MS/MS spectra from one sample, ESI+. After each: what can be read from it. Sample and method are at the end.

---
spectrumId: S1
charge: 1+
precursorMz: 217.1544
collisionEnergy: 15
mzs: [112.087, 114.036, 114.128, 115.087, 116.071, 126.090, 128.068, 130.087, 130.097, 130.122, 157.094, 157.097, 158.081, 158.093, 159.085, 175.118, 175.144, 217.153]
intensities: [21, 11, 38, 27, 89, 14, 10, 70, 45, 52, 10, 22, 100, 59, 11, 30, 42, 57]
label: [null, null, "C7H16N+", "C5H11N2O+", "C5H10NO2+", "C7H12NO+", null, "C6H12NO2+", null, "C7H16NO+", null, "C7H13N2O2+", "C7H12NO3+", null, null, null, "C8H19N2O2+", "C10H21N2O3+ (precursor)"]
-> Likely formula C10H20N2O3 ([M+H]+, ion C10H21N2O3+). Likely class: Carboxylic acids and derivatives. Elutes at 0.8 min.
Possible structures for C10H20N2O3 [M+H]+ (probability): 0.21 CC(=O)NC(CCCNC(C)C)C(=O)O (in silico); 0.79 not listed

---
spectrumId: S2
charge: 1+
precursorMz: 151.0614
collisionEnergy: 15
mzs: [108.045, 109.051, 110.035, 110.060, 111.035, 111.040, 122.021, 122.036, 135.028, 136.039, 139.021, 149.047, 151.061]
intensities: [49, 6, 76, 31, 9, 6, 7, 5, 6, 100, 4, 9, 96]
label: [null, "C4H5N4+", "C4H4N3O+", null, null, null, null, "C5H4N3O+", null, null, null, null, "C6H7N4O+ (precursor)"]
-> Composition C6H7N4O+; not identified further. Elutes at 1.4 min.

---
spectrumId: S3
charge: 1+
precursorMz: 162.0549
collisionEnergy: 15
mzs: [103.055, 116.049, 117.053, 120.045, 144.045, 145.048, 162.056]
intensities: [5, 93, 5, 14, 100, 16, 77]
label: ["C8H7+", "C8H6N+", null, "C7H6NO+", "C9H6NO+", null, "C9H8NO2+ (precursor)"]
-> Composition C9H8NO2+; not identified further. Possibly formed in the source. Elutes at 2.1 min.

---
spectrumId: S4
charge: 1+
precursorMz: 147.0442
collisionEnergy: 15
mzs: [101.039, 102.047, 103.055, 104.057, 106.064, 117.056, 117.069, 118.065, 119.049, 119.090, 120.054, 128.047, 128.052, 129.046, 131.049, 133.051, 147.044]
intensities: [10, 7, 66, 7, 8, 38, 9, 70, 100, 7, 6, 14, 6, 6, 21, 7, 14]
label: ["C8H5+", null, "C8H7+", null, null, null, null, null, "C8H7O+", null, null, null, null, null, null, null, "C9H7O2+ (precursor)"]
-> Composition C9H7O2+; not identified further. Elutes at 2.2 min.

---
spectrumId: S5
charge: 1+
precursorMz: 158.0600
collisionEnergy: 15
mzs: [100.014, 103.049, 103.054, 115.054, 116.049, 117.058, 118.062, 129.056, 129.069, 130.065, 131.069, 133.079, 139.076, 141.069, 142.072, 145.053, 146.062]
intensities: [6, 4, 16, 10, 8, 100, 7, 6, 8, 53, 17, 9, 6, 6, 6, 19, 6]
label: [null, null, "C8H7+", "C9H7+", "C8H6N+", null, null, null, null, "C9H8N+", null, null, null, null, null, null, null]
-> Composition C10H8NO+; not identified further. Elutes at 2.5 min.

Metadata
MS platform: Waters SYNAPT G2-S
